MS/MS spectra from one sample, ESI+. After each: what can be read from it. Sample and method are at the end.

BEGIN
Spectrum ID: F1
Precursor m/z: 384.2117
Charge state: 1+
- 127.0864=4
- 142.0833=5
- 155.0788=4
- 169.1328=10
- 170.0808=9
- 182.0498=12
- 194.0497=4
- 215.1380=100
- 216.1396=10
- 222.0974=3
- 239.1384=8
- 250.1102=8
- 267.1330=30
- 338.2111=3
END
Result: Ion C18H30N3O6+, likely [M+H]+ of C18H29N3O6; structure open. Estimated probability 0.93. Elutes at 6.4 min.
Fragment ions: 267.1330 C13H19N2O4+; 239.1384 C12H19N2O3+; 215.1380 C10H19N2O3+; 170.0808 C8H12NO3+; 169.1328 C9H17N2O+

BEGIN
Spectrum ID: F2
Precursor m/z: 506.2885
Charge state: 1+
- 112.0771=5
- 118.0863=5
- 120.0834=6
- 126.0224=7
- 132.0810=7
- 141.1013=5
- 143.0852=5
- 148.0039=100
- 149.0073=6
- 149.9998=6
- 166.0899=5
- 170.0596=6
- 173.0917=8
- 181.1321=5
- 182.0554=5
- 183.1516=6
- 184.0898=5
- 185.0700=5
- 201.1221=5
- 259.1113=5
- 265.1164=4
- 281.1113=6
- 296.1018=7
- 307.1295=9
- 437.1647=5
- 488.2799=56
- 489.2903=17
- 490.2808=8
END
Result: Taurolithocholic acid, CC(CCC(=O)NCCS(=O)(=O)O)C1CCC2C3CCC4CC(O)CCC4(C)C3CCC12C or a close isomer (C26H45NO5S, [M+Na]+). Estimated probability 0.93. Elutes at 6.9 min.
Fragment ions: 488.2799 C26H43NNaO4S+ (loss of H2O); 166.0899 C6H16NO2S+; 149.9998 C7H4NOS+; 148.0039 C2H7NNaO3S+; 143.0852 C11H11+; 132.0810 C9H10N+; 126.0224 C2H8NO3S+; 120.0834 C5H14NS+; 118.0863 C5H12NO2+
Structure candidates for C26H45NO5S [M+Na]+, most likely first: Taurolithocholic acid, CC(CCC(=O)NCCS(=O)(=O)O)C1CCC2C3CCC4CC(O)CCC4(C)C3CCC12C 0.27; CC(CCC(=O)NCCS(=O)(=O)O)C1CCC2C3C(O)CC4CCCCC4(C)C3CCC12C 0.13; CC(CCC(=O)NCCS(=O)(=O)O)C1CCC2C3CCC4CC(O)CCC4(C)C3CC(C)C12 0.04; something else 0.56

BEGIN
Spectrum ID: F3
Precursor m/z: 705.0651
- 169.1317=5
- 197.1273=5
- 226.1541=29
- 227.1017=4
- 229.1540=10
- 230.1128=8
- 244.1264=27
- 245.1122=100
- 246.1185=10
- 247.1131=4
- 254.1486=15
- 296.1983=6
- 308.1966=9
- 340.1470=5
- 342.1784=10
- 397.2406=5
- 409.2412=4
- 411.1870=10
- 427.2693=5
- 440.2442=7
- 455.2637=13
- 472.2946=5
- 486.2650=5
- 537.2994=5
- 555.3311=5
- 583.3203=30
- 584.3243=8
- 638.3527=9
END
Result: No annotation. Elutes at 6.2 min.

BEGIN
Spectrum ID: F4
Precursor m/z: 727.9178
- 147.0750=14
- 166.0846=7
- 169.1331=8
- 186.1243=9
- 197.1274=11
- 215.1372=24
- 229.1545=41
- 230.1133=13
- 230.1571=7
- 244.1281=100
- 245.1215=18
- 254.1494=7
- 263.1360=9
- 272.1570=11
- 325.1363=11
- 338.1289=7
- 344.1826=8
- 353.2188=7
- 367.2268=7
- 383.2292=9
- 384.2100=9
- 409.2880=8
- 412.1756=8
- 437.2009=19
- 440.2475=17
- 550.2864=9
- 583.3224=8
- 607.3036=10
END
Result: Not annotated. Elutes at 6.0 min.

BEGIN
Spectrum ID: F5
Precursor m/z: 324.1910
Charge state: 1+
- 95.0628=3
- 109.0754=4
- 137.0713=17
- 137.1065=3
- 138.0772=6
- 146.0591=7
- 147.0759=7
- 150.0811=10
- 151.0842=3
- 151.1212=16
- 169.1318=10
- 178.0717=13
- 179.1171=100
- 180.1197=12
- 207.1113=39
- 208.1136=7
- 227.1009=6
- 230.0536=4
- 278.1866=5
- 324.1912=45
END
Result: Ion C16H26N3O4+, likely [M+H]+ of C16H25N3O4; structure open. Class: Carboxylic acids and derivatives. Estimated probability 0.95. Elutes at 6.9 min.
Fragment ions: 324.1912 C16H26N3O4+ precursor; 278.1866 C15H24N3O2+ (loss of CH2O2); 227.1009 C10H15N2O4+ (loss of C6H11N); 207.1113 C11H15N2O2+; 179.1171 C10H15N2O+; 147.0759 C5H11N2O3+; 146.0591 C9H8NO+; 137.0713 C7H9N2O+

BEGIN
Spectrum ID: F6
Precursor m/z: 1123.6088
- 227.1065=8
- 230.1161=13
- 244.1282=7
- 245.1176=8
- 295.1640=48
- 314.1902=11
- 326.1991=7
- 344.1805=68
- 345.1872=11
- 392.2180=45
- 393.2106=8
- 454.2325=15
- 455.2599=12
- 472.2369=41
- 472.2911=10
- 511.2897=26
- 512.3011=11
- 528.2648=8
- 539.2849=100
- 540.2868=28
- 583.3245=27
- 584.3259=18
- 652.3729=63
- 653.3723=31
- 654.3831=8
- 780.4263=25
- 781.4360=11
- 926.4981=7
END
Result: No annotation. Elutes at 7.5 min.

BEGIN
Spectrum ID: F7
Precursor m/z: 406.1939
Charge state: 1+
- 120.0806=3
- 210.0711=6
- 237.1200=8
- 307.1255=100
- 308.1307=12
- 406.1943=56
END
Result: Ion C18H29N3NaO6+, likely [M+Na]+ of C18H29N3O6; structure open. Estimated probability 0.99. Elutes at 6.4 min.
Fragment ions: 406.1943 C18H29N3NaO6+ precursor; 307.1255 C13H20N2NaO5+ (loss of C5H9NO); 237.1200 C10H18N2NaO3+; 210.0711 C5H12N3O6+

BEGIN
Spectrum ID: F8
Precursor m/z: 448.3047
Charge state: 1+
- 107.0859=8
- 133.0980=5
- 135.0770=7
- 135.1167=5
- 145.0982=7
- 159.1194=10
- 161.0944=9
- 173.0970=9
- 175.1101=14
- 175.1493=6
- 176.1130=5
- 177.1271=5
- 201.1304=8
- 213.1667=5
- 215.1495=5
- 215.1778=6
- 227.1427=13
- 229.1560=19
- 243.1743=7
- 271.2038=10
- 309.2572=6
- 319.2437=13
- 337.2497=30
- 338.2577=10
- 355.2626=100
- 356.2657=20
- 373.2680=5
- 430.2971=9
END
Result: Ion formula C26H42NO5+; adduct and structure open. Class: Steroids and steroid derivatives. Estimated probability 1.00. Elutes at 7.7 min.
Fragment ions: 355.2626 C24H35O2+ (loss of C2H7NO3); 338.2577 C24H34O+•; 337.2497 C24H33O+; 309.2572 C23H33+; 271.2038 C19H27O+; 243.1743 C17H23O+; 227.1427 C16H19O+; 215.1778 C16H23+; 177.1271 C12H17O+; 175.1101 C12H15O+; 135.1167 C10H15+; 107.0859 C8H11+

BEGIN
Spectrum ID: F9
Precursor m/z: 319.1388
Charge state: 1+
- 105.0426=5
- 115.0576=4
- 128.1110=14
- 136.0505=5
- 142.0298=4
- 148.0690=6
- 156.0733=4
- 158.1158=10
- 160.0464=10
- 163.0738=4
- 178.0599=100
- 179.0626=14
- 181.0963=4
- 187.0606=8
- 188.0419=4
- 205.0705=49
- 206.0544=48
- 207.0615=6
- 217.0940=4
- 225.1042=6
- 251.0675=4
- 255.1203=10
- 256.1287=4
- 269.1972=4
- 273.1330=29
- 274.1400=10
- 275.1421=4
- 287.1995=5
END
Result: Ion C15H19N4O4+, likely [M+H]+ of C15H18N4O4; structure open. Class: Carboxylic acids and derivatives. Estimated probability 0.95. Elutes at 6.3 min.
Fragment ions: 274.1400 C14H18N4O2+•; 273.1330 C14H17N4O2+ (loss of CH2O2); 206.0544 C9H8N3O3+; 205.0705 C9H9N4O2+; 187.0606 C9H7N4O+; 178.0599 C8H8N3O2+; 136.0505 C6H6N3O+

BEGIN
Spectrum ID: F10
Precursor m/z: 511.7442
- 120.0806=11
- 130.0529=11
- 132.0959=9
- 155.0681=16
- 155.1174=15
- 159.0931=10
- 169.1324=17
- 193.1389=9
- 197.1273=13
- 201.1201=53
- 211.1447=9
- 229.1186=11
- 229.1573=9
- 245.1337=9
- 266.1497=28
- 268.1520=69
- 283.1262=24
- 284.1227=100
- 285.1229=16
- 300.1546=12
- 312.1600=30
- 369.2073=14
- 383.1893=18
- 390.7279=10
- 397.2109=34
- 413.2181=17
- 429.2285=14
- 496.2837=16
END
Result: Not annotated. Elutes at 7.0 min.

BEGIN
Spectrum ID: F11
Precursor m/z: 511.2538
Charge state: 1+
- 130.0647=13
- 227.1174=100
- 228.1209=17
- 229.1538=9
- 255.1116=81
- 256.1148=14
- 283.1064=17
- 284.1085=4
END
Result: Ion C27H35N4O6+, likely [M+H]+ of C27H34N4O6; structure open. Estimated probability 0.95. Elutes at 6.5 min.
Fragment ions: 283.1064 C16H15N2O3+; 255.1116 C15H15N2O2+; 229.1538 C11H21N2O3+; 227.1174 C14H15N2O+; 130.0647 C9H8N+

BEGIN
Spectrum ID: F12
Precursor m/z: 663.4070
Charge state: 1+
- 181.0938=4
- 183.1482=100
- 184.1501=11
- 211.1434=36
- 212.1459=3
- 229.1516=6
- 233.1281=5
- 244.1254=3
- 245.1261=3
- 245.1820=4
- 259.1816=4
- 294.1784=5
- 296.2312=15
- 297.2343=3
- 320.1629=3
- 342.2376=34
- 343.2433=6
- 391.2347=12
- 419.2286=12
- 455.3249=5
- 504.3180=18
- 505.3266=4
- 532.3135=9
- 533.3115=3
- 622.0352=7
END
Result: Ion C33H55N6O8+, likely [M+H]+ of C33H54N6O8; structure open. Class: Polypeptides. Estimated probability 0.98. Elutes at 6.1 min.
Fragment ions: 505.3266 C28H45N2O6+; 455.3249 C28H43N2O3+; 419.2286 C21H31N4O5+; 342.2376 C17H32N3O4+; 296.2312 C16H30N3O2+; 233.1281 C13H17N2O2+; 211.1434 C11H19N2O2+; 183.1482 C10H19N2O+

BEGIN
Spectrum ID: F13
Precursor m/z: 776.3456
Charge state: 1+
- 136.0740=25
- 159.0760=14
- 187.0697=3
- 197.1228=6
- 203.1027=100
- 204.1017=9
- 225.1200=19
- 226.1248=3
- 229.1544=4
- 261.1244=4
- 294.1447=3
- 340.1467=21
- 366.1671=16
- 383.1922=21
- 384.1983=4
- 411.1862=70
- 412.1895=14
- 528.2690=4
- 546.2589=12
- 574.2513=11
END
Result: Ion C35H50N7O13+, likely [M+H]+ of C35H49N7O13; structure open. Estimated probability 0.94. Elutes at 7.7 min.
Fragment ions: 229.1544 C11H21N2O3+; 204.1017 C12H14NO2+; 197.1228 C5H17N4O4+; 159.0760 C6H11N2O3+; 136.0740 C6H8N4+•
Structure candidates for C35H49N7O13 [M+H]+, most likely first: CC(C)CC(NC(=O)C1CCC(=O)N1)C(=O)NC(CC(=O)O)C(=O)NC(C)C(=O)NC(Cc1ccc(O)cc1)C(=O)N1CCCC1C(=O)NC(CO)C(=O)O (in silico) 0.10; something else 0.90

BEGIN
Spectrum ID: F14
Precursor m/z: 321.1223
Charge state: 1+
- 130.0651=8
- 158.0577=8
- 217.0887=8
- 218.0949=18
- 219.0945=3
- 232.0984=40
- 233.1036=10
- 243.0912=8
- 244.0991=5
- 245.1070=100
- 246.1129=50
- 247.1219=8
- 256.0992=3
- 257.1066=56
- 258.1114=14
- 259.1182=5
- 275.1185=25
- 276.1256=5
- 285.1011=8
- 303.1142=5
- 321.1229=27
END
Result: Ion C19H17N2O3+, likely [M+H]+ of C19H16N2O3; structure open. Class: Indoles and derivatives. Estimated probability 1.00. Elutes at 7.4 min.
Fragment ions: 321.1229 C19H17N2O3+ precursor; 285.1011 C19H13N2O+ (loss of 2 H2O); 275.1185 C18H15N2O+ (loss of CH2O2); 257.1066 C18H13N2+ (loss of CH2O2 + H2O); 247.1219 C17H15N2+ (loss of C2H2O3); 245.1070 C17H13N2+ (loss of C2H4O3); 243.0912 C17H11N2+ (loss of C2H6O3); 232.0984 C16H12N2+•; 218.0949 C16H12N+; 130.0651 C9H8N+
Structure candidates for C19H16N2O3 [M+H]+, most likely first: O=C(O)C(O)Cc1c(-c2c[nH]c3ccccc23)[nH]c2ccccc12 (in silico) 0.15; O=C(O)C(O)C(c1c[nH]c2ccccc12)c1c[nH]c2ccccc12 (in silico) 0.05; something else 0.80

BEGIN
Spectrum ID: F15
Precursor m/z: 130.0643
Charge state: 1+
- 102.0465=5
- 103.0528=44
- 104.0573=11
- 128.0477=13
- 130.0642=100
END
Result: Ion formula C9H8N+; adduct and structure open. Estimated probability 0.98. Elutes at 7.8 min.
Fragment ions: 130.0642 C9H8N+ precursor; 103.0528 C8H7+ (loss of HCN); 102.0465 C8H6+•

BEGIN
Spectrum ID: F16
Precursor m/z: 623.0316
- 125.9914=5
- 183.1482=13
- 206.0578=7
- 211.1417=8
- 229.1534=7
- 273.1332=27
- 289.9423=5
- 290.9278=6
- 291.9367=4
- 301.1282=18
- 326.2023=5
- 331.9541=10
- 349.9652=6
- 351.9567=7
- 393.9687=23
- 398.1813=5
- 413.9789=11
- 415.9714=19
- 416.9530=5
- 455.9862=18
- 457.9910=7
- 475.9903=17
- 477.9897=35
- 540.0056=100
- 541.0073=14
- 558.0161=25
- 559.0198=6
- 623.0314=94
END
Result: Unassigned. Elutes at 6.5 min.

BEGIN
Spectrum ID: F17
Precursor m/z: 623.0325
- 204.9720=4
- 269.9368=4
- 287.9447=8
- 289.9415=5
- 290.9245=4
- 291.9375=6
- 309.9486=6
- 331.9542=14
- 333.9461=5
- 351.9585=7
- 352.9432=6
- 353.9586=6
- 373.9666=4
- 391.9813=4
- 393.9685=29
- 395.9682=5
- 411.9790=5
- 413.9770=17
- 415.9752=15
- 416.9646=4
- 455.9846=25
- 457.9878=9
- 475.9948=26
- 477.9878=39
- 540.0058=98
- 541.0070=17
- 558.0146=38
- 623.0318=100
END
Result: No annotation. Elutes at 7.7 min.

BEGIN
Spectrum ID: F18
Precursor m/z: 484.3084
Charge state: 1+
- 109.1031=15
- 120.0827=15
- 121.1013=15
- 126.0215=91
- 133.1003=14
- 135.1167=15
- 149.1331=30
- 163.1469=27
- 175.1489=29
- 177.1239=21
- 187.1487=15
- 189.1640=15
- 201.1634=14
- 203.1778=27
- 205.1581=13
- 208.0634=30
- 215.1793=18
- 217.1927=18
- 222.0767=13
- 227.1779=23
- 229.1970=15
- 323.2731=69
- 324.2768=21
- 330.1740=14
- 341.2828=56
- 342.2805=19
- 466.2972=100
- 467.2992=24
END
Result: Neutral formula C26H45NO5S ([M+H]+); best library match Taurolithocholic acid, SMILES CC(CCC(=O)NCCS(=O)(=O)O)C1CCC2C3CCC4CC(O)CCC4(C)C3CCC12C. Ambiguous: CC(CCC(=O)NCCS(=O)(=O)O)C1CCC2C3CCC4CCCCC4(C)C3CC(O)C12C fits too. Elutes at 7.4 min.
Fragment ions: 466.2972 C26H44NO4S+ (loss of H2O); 342.2805 C20H40NOS+; 341.2828 C24H37O+; 330.1740 C16H28NO4S+; 323.2731 C24H35+; 229.1970 C14H29S+; 227.1779 C17H23+; 222.0767 C11H12NO4+; 215.1793 C16H23+; 208.0634 C7H14NO4S+; 205.1581 C14H21O+; 203.1778 C15H23+; 201.1634 C15H21+; 189.1640 C14H21+; 187.1487 C14H19+; 163.1469 C12H19+; 135.1167 C10H15+; 133.1003 C10H13+; 126.0215 C2H8NO3S+; 121.1013 C9H13+

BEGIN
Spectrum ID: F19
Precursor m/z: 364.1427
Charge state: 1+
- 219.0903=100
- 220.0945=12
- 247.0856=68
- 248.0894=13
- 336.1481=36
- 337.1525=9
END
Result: Ion C24H18N3O+, likely [M+H]+ of C24H17N3O; structure open. Class: Indoles and derivatives. Estimated probability 0.99. Elutes at 7.4 min.
Fragment ions: 336.1481 C23H18N3+ (loss of CO); 247.0856 C16H11N2O+; 219.0903 C15H11N2+
Structure candidates for C24H17N3O [M+H]+, most likely first: Trisindoline, O=C1Nc2ccccc2C1(c1c[nH]c2ccccc12)c1c[nH]c2ccccc12 0.30; 3,3-bis(1H-indol-2-yl)-1H-indol-2-one, O=C1Nc2ccccc2C1(c1cc2ccccc2[nH]1)c1cc2ccccc2[nH]1 0.10; O=C1Nc2ccccc2C1(c1cc2ccccc2[nH]1)c1c[nH]c2ccccc12 (in silico) 0.03; something else 0.57

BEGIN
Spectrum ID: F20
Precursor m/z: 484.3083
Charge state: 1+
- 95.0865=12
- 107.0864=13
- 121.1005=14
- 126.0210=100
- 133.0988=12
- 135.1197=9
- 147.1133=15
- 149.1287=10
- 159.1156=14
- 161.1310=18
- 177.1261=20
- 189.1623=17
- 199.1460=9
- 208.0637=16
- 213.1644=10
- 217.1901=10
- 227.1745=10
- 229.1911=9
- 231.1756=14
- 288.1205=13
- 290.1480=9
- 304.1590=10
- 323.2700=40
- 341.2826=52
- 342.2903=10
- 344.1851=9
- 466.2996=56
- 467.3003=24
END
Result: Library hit: Taurolithocholic acid; C26H45NO5S; [M+H]+; CC(CCC(=O)NCCS(=O)(=O)O)C1CCC2C3CCC4CC(O)CCC4(C)C3CCC12C. The isomer CC(CCC(=O)NCCS(=O)(=O)O)C1CCC2C3CCC4CCCCC4(C)C3CC(O)C12C fits about as well. (Lipids and lipid-like molecules / Steroids and steroid derivatives). Elutes at 6.9 min.
Fragment ions: 466.2996 C26H44NO4S+ (loss of H2O); 342.2903 C24H38O+•; 341.2826 C24H37O+; 231.1756 C13H27OS+; 208.0637 C7H14NO4S+; 189.1623 C14H21+; 177.1261 C12H17O+; 161.1310 C12H17+; 159.1156 C12H15+; 126.0210 C2H8NO3S+; 121.1005 C9H13+

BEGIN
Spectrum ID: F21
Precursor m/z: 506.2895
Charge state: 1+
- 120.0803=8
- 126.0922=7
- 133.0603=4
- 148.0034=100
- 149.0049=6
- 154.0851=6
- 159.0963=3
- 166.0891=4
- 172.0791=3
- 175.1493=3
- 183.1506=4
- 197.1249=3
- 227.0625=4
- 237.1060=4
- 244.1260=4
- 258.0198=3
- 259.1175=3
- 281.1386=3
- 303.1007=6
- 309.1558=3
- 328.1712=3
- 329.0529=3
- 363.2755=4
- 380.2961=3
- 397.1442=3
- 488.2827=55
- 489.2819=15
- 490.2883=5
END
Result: Ion C26H45NNaO5S+, likely [M+Na]+ of C26H45NO5S; structure open. Class: Steroids and steroid derivatives. Estimated probability 0.93. Elutes at 7.3 min.
Fragment ions: 303.1007 C15H20NaO3S+; 154.0851 C8H12NO2+; 148.0034 C2H7NNaO3S+; 120.0803 C8H10N+
Structure candidates for C26H45NO5S [M+Na]+, most likely first: CC(CCC(=O)NCCS(=O)(=O)O)C1CCC2C3C(O)CC4CCCCC4(C)C3CCC12C 0.08; CC(CCC(=O)NCCS(=O)(=O)O)C1CCC2C3CCC4CC(O)CCC4(C)C3CC(C)C12 0.04; something else 0.88

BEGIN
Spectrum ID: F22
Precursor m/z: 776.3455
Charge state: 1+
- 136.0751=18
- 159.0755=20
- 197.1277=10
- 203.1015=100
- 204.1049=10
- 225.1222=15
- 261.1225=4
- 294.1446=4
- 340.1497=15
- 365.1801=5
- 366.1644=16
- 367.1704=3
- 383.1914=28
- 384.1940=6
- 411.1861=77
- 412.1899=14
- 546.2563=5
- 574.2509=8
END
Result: Ion C35H50N7O13+, likely [M+H]+ of C35H49N7O13; structure open. Class: Polypeptides. Estimated probability 0.95. Elutes at 7.1 min.
Fragment ions: 225.1222 C11H17N2O3+; 203.1015 C8H15N2O4+; 197.1277 C10H17N2O2+; 159.0755 C6H11N2O3+; 136.0751 C8H10NO+
Structure candidates for C35H49N7O13 [M+H]+, most likely first: CC(C)CC(NC(=O)C1CCC(=O)N1)C(=O)NC(CC(=O)O)C(=O)NC(C)C(=O)NC(Cc1ccc(O)cc1)C(=O)N1CCCC1C(=O)NC(CO)C(=O)O (in silico) 0.10; something else 0.90

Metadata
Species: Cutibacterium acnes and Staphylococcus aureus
Mass spectrometer: maXis
Material: culture supernatant XAD16 extract
Strain: KPA171202 and JE2
Treatment: coculture
Medium: BHI liquid medium
Method: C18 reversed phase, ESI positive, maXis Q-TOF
Setting: anaerobic culture
Title: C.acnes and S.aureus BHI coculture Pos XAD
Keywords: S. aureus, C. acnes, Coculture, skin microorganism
